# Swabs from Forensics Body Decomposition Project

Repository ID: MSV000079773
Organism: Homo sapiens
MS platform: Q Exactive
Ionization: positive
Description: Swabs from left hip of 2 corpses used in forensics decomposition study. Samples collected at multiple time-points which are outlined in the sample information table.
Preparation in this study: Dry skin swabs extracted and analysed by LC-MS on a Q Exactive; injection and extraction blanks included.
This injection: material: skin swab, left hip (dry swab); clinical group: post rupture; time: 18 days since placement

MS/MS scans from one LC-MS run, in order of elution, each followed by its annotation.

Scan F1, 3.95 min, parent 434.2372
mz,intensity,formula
79.0548,11,C6H7+
81.0704,19,C6H9+
91.0546,32,C7H7+
93.0703,21,C7H9+
95.0859,12,C7H11+
97.0652,8,C6H9O+
98.9845,22,
105.0702,34,C8H9+
107.0858,25,C8H11+
117.0700,16,C9H9+
119.0857,90,C9H11+
120.0889,11,
121.1012,11,C9H13+
123.0805,61,C8H11O+
124.0839,7,
131.0855,18,C10H11+
133.1011,33,
135.0804,8,C9H11O+
135.1167,34,C10H15+
137.0457,7,
138.0661,14,
149.1324,8,C11H17+
159.1167,76,C12H15+
160.1200,12,
177.1272,100,C12H17O+
178.1306,17,
183.1014,66,C10H15O3+
184.1048,9,
195.1377,11,C12H19O2+
200.2371,12,C13H30N+
237.1482,81,C14H21O3+
238.1516,16,
297.1692,77,C16H25O5+
298.1727,16,
357.1904,28,C18H29O7+
358.1938,7,
Annotation?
Likely formula C20H32O9 ([M+NH4]+, ion C20H36NO9+). Class: Carboxylic acids and derivatives. Confidence 0.99.

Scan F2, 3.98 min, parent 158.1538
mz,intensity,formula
81.0704,1,C6H9+
86.0604,1,
88.0761,21,C4H10NO+
89.0793,1,
95.0858,1,
100.0760,1,C5H10NO+
102.0916,17,C5H12NO+
103.0948,1,
116.1070,2,C6H14NO+
117.0700,1,
125.0026,1,
131.0856,1,
158.1537,100,C9H20NO+ precursor
Best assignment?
Likely formula C9H19NO ([M+H]+, ion C9H20NO+). Confidence 1.00.
Structure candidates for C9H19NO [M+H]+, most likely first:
Nonanamide, CCCCCCCCC(N)=O, p=30%
other, p=70%

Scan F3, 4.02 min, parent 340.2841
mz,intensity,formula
81.0704,2,C6H9+
83.0860,1,
93.0704,1,
95.0859,3,C7H11+
97.1016,1,
107.0858,1,
109.1014,2,C8H13+
119.0858,1,
125.0962,1,
127.1230,1,
128.1434,36,C8H18N+
129.1468,3,
135.1166,1,
140.1068,2,C8H14NO+
142.1589,2,C9H20N+
154.1226,3,C9H16NO+
154.1588,6,C10H20N+
156.1746,6,C10H22N+
158.1173,4,C8H16NO2+
161.1325,1,
172.1330,3,C9H18NO2+
180.1381,1,
184.1330,4,C10H18NO2+
198.1486,8,C11H20NO2+
199.1521,1,
277.2161,1,
279.2313,2,C18H31O2+
295.2265,2,C18H31O3+
296.2302,1,
306.2787,3,
322.2744,1,
323.2702,1,
323.3058,4,
340.2844,100,C20H38NO3+ precursor
Identity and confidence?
Likely formula C20H37NO3 ([M+H]+, ion C20H38NO3+). Confidence 0.78.

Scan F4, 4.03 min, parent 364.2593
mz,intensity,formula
79.0555,2,
81.0704,4,C6H9+
83.0861,2,C6H11+
84.0813,1,C5H10N+
93.0703,4,C7H9+
95.0859,3,C7H11+
97.1015,4,C7H13+
99.0808,1,C6H11O+
105.0702,1,C8H9+
107.0858,4,C8H11+
109.1014,3,C8H13+
114.0664,5,C4H8N3O+
119.0871,1,
120.0809,4,C8H10N+
121.1013,2,C9H13+
125.0961,5,C8H13O+
133.1028,1,
135.1167,1,C10H15+
140.0453,2,C5H6N3O2+
147.1166,1,C11H15+
149.1344,3,
151.1118,1,C10H15O+
167.1434,2,C11H19O+
171.1014,1,C9H15O3+
173.1194,2,C12H15N+•
189.1119,6,
227.1665,1,
232.2060,1,C16H26N+
277.2213,5,
278.2178,1,
300.1951,1,C19H26NO2+
318.2588,2,
336.2642,2,C19H34N3O2+
346.2482,16,C20H32N3O2+
347.2520,4,
364.2581,100,C20H34N3O3+ precursor
Identity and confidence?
Ion C20H34N3O3+; neutral C20H33N3O3, RDBE 6; structure open.

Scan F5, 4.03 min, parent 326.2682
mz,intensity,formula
79.0548,6,C6H7+
81.0704,15,C6H9+
83.0860,8,C6H11+
84.0813,5,
86.0969,7,
91.0547,9,C7H7+
93.0703,9,C7H9+
95.0496,5,C6H7O+
95.0859,14,C7H11+
97.0652,5,C6H9O+
97.1015,7,C7H13+
99.0808,5,C6H11O+
105.0701,7,C8H9+
107.0858,8,C8H11+
109.1015,9,C8H13+
111.0807,5,C7H11O+
117.0699,5,C9H9+
119.0857,7,C9H11+
121.1013,7,C9H13+
123.0804,5,C8H11O+
125.0962,7,C8H13O+
133.1011,6,
135.1166,5,C10H15+
140.1069,5,
141.1273,9,C9H17O+
147.1168,5,C11H15+
149.0961,5,C10H13O+
152.1068,15,C9H14NO+
155.1066,6,C9H15O2+
161.0959,4,C11H13O+
170.1174,48,C9H16NO2+
171.1197,6,
193.1224,5,
273.1844,5,
291.1946,15,
326.2688,100,C19H36NO3+ precursor
What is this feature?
Composition C19H36NO3+; not identified further. Confidence 0.99.

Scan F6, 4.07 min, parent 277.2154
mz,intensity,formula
79.0547,23,C6H7+
81.0704,42,C6H9+
83.0860,9,C6H11+
86.0969,5,
91.0546,11,C7H7+
93.0703,46,C7H9+
95.0859,41,C7H11+
97.1015,7,C7H13+
105.0701,13,C8H9+
107.0858,37,C8H11+
109.1014,23,C8H13+
119.0856,15,C9H11+
121.1012,42,C9H13+
123.1168,10,C9H15+
131.0855,8,C10H11+
133.1011,16,
135.1167,50,C10H15+
136.1201,6,
145.1010,7,C11H13+
147.1166,15,C11H15+
149.0231,10,
149.0959,6,C10H13O+
149.1323,33,C11H17+
159.1167,7,C12H15+
161.1322,10,C12H17+
163.1115,6,C11H15O+
163.1479,10,C12H19+
171.1166,6,
173.1321,6,C13H17+
175.1479,6,C13H19+
195.1377,5,C12H19O2+
207.1375,5,C13H19O2+
221.1532,5,C14H21O2+
241.1946,7,C18H25+
259.2053,9,C18H27O+
277.2157,100,C18H29O2+ precursor
Which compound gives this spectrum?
The ion is best explained as C18H29O2+.

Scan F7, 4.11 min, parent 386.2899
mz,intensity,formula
81.0704,2,
88.0398,2,
90.0554,4,C3H8NO2+
95.0859,5,C7H11+
97.1015,2,
100.1124,2,
166.1224,10,C10H16NO+
184.1330,35,C10H18NO2+
185.1364,4,
200.1642,9,C11H22NO2+
200.2006,3,
212.1278,10,C11H18NO3+
230.1384,100,C11H20NO4+
231.1417,14,
386.2885,3,C21H40NO5+ precursor
What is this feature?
Ion formula probably C21H40NO5+. Confidence 0.65.

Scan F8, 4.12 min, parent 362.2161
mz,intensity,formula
79.0547,8,C6H7+
81.0704,15,C6H9+
83.0860,4,
86.0969,4,
91.0546,4,C7H7+
93.0703,16,C7H9+
95.0495,3,
95.0859,15,C7H11+
97.0651,2,
105.0701,13,C8H9+
107.0858,35,C8H11+
108.0891,3,
109.0650,5,C7H9O+
109.1014,6,C8H13+
111.0806,4,C7H11O+
119.0857,5,C9H11+
121.1012,14,C9H13+
123.0805,10,C8H11O+
123.1168,12,C9H15+
125.0960,3,
139.0753,4,C8H11O2+
147.1166,31,C11H15+
148.1201,5,
149.1323,5,C11H17+
165.1272,68,C11H17O+
166.1306,10,
169.1219,5,C10H17O2+
183.1013,3,
183.1376,6,C11H19O2+
199.0961,3,
225.1481,100,C13H21O3+
226.1515,18,
243.1582,3,
285.1690,12,C15H25O5+
286.1723,2,
346.2398,4,
Identity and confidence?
Likely formula C17H28O7 ([M+NH4]+, ion C17H32NO7+). Class: Carboxylic acids and derivatives. Confidence 0.98.

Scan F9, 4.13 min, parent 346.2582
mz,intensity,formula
79.0547,4,C6H7+
81.0704,32,C6H9+
83.0496,2,
83.0860,4,C6H11+
85.0652,3,
86.0969,4,
91.0546,3,
93.0702,8,C7H9+
95.0859,7,C7H11+
97.0651,2,
97.1015,3,
105.0702,3,
107.0857,8,C8H11+
109.1014,8,C8H13+
111.0806,4,C7H11O+
121.1013,3,
123.1169,19,C9H15+
124.1202,2,
125.0961,3,
133.1011,7,
141.1272,100,C9H17O+
142.1306,12,
149.0958,3,
149.1322,5,C11H17+
151.1116,20,C10H15O+
169.1221,2,
170.1172,2,
172.0965,4,
173.1174,4,C9H17O3+
184.1693,27,C11H22NO+
185.1728,5,
188.1278,5,C9H18NO3+
196.1692,3,
211.1325,8,
271.1533,4,
293.2110,3,
Best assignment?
Composition C18H36NO5+; not identified further. Confidence 0.95.

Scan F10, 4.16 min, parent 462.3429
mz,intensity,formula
81.0704,4,C6H9+
83.0861,3,
84.0449,4,
86.0969,4,C5H12N+
89.0601,3,
93.0703,4,
95.0859,4,C7H11+
96.0448,4,
97.0288,16,C5H5O2+
105.0702,4,
107.0858,4,
109.1015,3,
115.0391,6,C5H7O3+
119.0856,3,
121.1013,3,
125.0961,3,
126.0550,3,
127.0390,7,C6H7O3+
135.1167,3,
137.0457,9,
144.0654,28,C6H10NO3+
147.1167,5,C11H15+
153.0405,13,C4H9O6+
162.0759,34,C6H12NO4+
163.0790,3,
189.1270,3,
207.1376,5,C13H19O2+
288.2170,4,C15H30NO4+
293.2104,5,
332.2061,5,C16H30NO6+
426.3208,13,C24H44NO5+
427.3253,4,
444.3316,100,C24H46NO6+
445.3356,34,
446.3369,5,
462.3440,40,C24H48NO7+ precursor
Annotation?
Likely formula C24H47NO7 ([M+H]+, ion C24H48NO7+). Confidence 0.97.

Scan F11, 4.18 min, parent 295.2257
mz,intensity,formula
79.0547,34,C6H7+
81.0704,63,C6H9+
83.0860,27,C6H11+
91.0546,26,C7H7+
93.0703,64,C7H9+
95.0495,32,C6H7O+
95.0859,62,C7H11+
97.0651,15,C6H9O+
97.1015,26,C7H13+
99.0807,27,C6H11O+
105.0701,27,C8H9+
107.0857,49,C8H11+
109.1014,41,C8H13+
111.0806,14,C7H11O+
113.0962,17,C7H13O+
119.0856,44,C9H11+
121.1012,41,C9H13+
125.0961,27,C8H13O+
131.0855,21,C10H11+
133.1011,36,
135.1167,43,C10H15+
137.0960,15,C9H13O+
147.1166,25,C11H15+
149.1324,20,C11H17+
151.1116,42,C10H15O+
159.1166,29,C12H15+
161.1323,19,C12H17+
163.1115,16,C11H15O+
165.1272,30,C11H17O+
177.1272,25,C12H17O+
235.1302,17,
259.1685,18,
259.2048,14,C18H27O+
277.2154,100,C18H29O2+
278.2183,27,
295.2258,93,C18H31O3+ precursor
Annotation?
Composition C18H31O3+; not identified further. Confidence 1.00.

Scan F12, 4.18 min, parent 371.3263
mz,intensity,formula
75.0558,2,
81.0704,6,C6H9+
83.0860,4,
90.0554,100,C3H8NO2+
91.0589,3,
93.0702,3,
95.0858,8,C7H11+
97.1015,3,
107.0858,3,
109.1014,4,C8H13+
121.1012,5,C9H13+
135.1167,5,C10H15+
149.1322,3,
186.1849,2,
216.1227,3,
244.1904,4,C13H26NO3+
247.2416,2,
265.2521,4,C18H33O+
294.2785,8,C19H36NO+
336.2890,20,C21H38NO2+
337.2922,6,
354.2999,23,C21H40NO3+
355.3029,7,
371.3265,75,C21H43N2O3+ precursor
Annotation?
Composition C21H43N2O3+; not identified further. Class: Carboxylic acids and derivatives. Confidence 1.00.
